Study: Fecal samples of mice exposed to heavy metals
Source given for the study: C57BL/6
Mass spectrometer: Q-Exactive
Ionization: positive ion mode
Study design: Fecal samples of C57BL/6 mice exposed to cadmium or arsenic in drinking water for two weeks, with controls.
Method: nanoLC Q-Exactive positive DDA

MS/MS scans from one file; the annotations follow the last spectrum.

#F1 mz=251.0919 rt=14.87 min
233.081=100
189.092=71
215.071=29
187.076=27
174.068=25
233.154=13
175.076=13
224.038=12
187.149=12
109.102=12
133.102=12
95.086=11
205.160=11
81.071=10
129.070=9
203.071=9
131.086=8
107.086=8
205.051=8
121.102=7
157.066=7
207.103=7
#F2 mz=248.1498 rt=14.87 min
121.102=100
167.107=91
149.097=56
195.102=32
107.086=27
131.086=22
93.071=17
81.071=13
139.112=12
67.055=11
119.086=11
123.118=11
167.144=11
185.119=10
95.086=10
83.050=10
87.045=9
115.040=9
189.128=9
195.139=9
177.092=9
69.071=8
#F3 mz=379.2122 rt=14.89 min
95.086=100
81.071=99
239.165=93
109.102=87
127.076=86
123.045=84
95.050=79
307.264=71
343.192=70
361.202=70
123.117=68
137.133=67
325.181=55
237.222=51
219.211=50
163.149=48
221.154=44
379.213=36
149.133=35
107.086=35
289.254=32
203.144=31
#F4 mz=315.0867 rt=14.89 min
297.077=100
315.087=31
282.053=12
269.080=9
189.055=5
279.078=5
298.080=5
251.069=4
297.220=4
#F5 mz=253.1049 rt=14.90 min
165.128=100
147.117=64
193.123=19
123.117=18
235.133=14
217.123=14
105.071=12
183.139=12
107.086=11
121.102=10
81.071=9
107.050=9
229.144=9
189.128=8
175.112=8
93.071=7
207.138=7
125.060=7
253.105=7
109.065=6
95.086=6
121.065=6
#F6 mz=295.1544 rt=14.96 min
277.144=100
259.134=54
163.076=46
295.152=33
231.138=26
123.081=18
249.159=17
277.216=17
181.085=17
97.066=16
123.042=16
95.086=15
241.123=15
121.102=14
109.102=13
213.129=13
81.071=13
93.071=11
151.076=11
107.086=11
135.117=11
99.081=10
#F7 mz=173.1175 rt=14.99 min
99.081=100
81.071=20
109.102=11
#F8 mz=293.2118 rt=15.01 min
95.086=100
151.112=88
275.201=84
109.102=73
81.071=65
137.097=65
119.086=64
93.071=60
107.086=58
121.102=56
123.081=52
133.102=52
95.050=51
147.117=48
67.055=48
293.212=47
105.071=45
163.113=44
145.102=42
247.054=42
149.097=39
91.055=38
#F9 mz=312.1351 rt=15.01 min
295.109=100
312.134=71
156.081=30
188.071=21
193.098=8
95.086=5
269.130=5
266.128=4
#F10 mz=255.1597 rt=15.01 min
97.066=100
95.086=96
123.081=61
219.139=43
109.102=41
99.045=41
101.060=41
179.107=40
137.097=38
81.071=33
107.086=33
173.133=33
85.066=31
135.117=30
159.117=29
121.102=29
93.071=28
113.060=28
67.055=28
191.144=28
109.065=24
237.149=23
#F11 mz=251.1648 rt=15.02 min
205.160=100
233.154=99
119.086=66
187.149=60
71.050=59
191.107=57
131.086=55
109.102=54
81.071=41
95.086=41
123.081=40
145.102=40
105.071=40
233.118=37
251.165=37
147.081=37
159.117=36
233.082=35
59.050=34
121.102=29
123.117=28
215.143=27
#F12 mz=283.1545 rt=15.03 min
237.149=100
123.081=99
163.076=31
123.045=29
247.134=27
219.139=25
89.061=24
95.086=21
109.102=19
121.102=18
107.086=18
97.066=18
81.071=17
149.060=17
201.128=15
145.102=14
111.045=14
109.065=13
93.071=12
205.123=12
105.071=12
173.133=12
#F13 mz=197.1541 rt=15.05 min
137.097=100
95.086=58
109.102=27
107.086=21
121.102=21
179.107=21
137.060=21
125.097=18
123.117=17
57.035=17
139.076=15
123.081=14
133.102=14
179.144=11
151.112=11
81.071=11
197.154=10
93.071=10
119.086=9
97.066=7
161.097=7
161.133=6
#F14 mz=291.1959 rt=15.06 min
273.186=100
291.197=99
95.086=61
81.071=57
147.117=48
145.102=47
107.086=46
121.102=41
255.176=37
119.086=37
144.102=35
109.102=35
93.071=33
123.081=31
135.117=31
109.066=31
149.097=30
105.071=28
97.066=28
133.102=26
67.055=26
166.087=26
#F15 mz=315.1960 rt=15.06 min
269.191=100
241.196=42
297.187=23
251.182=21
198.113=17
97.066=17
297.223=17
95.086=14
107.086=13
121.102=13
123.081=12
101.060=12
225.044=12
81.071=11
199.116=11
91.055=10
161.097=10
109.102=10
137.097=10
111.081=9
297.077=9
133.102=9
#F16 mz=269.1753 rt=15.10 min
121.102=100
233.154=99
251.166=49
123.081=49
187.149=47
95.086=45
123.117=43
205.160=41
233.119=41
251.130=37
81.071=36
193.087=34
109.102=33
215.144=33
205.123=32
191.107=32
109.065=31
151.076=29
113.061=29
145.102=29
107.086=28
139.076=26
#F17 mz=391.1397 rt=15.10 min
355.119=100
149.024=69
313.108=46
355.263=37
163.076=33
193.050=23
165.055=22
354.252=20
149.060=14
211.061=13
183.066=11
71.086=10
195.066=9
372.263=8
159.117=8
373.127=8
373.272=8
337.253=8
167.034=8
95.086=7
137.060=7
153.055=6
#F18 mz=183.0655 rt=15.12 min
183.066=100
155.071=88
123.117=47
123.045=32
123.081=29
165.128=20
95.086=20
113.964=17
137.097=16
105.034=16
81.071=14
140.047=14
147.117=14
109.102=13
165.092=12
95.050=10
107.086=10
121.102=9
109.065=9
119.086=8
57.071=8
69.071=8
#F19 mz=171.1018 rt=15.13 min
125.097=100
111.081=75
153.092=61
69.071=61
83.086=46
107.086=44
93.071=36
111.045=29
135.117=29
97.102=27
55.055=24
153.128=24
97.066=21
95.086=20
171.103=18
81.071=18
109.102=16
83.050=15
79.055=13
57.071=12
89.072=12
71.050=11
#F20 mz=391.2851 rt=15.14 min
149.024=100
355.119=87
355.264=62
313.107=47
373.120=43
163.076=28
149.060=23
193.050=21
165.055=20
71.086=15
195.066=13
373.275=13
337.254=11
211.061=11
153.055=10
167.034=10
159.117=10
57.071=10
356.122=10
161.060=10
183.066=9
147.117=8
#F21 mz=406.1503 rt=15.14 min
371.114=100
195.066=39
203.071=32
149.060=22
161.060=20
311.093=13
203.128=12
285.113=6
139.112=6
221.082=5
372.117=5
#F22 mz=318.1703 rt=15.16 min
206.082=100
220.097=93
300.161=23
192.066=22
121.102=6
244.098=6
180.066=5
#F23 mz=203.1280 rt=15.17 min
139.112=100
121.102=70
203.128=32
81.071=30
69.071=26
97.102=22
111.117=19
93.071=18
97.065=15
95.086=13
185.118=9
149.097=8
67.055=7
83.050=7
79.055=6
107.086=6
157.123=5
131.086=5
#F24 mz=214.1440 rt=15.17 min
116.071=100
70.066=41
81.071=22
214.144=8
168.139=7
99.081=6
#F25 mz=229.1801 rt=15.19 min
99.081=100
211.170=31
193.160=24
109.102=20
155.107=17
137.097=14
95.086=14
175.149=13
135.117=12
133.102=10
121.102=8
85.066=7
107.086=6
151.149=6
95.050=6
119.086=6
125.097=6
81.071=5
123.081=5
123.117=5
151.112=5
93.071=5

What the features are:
F1 (251.0919): Fragments: 233.081 C13H13O4+, 215.071 C13H11O3+, 189.092 C12H13O2+, 187.076 C12H11O2+. C13H15O5+; most likely C13H14O5 as [M+H]+. No structure assigned. Estimated probability 0.97.
F2 (248.1498): C11H22NO5+; most likely C11H18O5 as [M+NH4]+. No structure assigned.
F3 (379.2122): Peaks explained: 239.165 C14H23O3+, 109.102 C8H13+, 95.086 C7H11+, 81.071 C6H9+. Best formula C21H30O6 as [M+H]+; not identified further.
F4 (315.0867): Assigned ions: 297.077 C17H13O5+, 189.055 C11H9O3+. C17H15O6+; most likely C17H14O6 as [M+H]+. No structure assigned. Estimated probability 0.86.
F5 (253.1049): The ion is C11H18NaO5+. This ion alone may not settle the call. Estimated probability 0.94.
F6 (295.1544): Main product ions: 277.144 C16H21O4+, 259.134 C16H19O3+, 163.076 C10H11O2+, 123.081 C8H11O+, 97.066 C6H9O+, 95.086 C7H11+. The ion is C16H23O5+. Estimated probability 0.98.
F7 (173.1175): The ion is C9H17O3+. Estimated probability 0.99.
F8 (293.2118): The ion is C18H29O3+. Likely class: Fatty Acyls.
F9 (312.1351): Main product ions: 295.109 C17H15N2O3+, 156.081 C11H10N+. C17H18N3O3+; most likely C17H17N3O3 as [M+H]+. No structure assigned. Estimated probability 0.88.
F10 (255.1597): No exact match. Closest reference: Dihydroartemisinin, CC1CCC2C(C)C(O)OC3OC4(C)CCC1C32OO4 ([M+H-H2O]+ 267.1591), shifted by -12.0000 (-C). That gives C14H23O4+. The link is tentative.
F11 (251.1648): The ion is C15H23O3+.
F12 (283.1545): C15H23O5+; most likely C15H22O5 as [M+H]+. No structure assigned.
Ranked candidates for C15H22O5 [M+H]+: CCC1C(=O)OC2OC3(C)CCC4CCCC1C42OO3, p=0.08; artemisinin, CC1CCC2C(C)C(=O)OC3OC4(C)CCC1C32OO4, p=0.06; CC1CCC2C(C)C(=O)OC3OC4CC1C32OC4(C)O, p=0.03; none of these, p=0.83
F13 (197.1541): C12H21O2+; most likely C12H20O2 as [M+H]+. No structure assigned.
F14 (291.1959): The ion is C18H27O3+. Estimated probability 1.00.
F15 (315.1960): Assigned ions: 297.187 C20H25O2+, 269.191 C19H25O+, 241.196 C18H25+. The ion is C20H27O3+. Estimated probability 0.99.
F16 (269.1753): The ion is C15H25O4+.
F17 (391.1397): C20H23O8+; most likely C20H22O8 as [M+H]+. No structure assigned.
F18 (183.0655): C9H11O4+; most likely C9H10O4 as [M+H]+. No structure assigned. Estimated probability 0.94.
F19 (171.1018): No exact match. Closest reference: 6-[(2Z)-pent-2-en-1-yl]oxan-2-one, CCC=CCC1CCCC(=O)O1 ([M+H]+ 169.1223), shifted by +1.9793 (+O -CH2). So [M+H]+ of C9H14O3. Treat the relationship as a lead only.
F20 (391.2851): The ion is C24H39O4+. Likely class: Steroids and steroid derivatives.
Ranked candidates: 3beta-Hydroxy-11-oxo-5beta-cholan-24-oic Acid, CC(CCC(=O)O)C1CCC2C3CCC4CC(O)CCC4(C)C3C(=O)CC12C as [M+H]+, p=0.05; 3a,7k-chenodeoxy-cholic-acid, CC(CCC(=O)O)C1CCC2C3C(=O)CC4CC(O)CCC4(C)C3CCC12C as [M+H]+, p=0.04; cholic acid, CC(CCC(=O)O)C1CCC2C3C(O)CC4CC(O)CCC4(C)C3CC(O)C12C as [M+H-H2O]+, p=0.04; none of these, p=0.87
F21 (406.1503): C20H24NO8+; most likely C20H20O8 as [M+NH4]+. No structure assigned.
F22 (318.1703): Assigned ions: 300.161 C18H22NO3+, 220.097 C12H14NO3+, 206.082 C11H12NO3+, 192.066 C10H10NO3+. The ion is C18H24NO4+. Estimated probability 0.99.
F23 (203.1280): Level 2: Sebacic acid | C10H18O4 | [M+H]+ | O=C(O)CCCCCCCCC(=O)O Shorthand FA 10:1;O2. Belongs to Lipids and lipid-like molecules / Fatty Acyls.
F24 (214.1440): C11H20NO3+; most likely C11H19NO3 as [M+H]+. No structure assigned. Likely class: Carboxylic acids and derivatives.
Ranked candidates for C11H19NO3 [M+H]+: 1-(4-methylpentanoyl)pyrrolidine-2-carboxylic acid, CC(C)CCC(=O)N1CCCC1C(=O)O (in silico), p=0.11; 1-hexanoylpyrrolidine-2-carboxylic acid, CCCCCC(=O)N1CCCC1C(=O)O, p=0.08; none of these, p=0.81
F25 (229.1801): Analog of FA 18:2;O; mass difference -68.0626, -C5H8. Ion C13H25O3+, neutral C13H24O3. The formula is firmer than the structure.
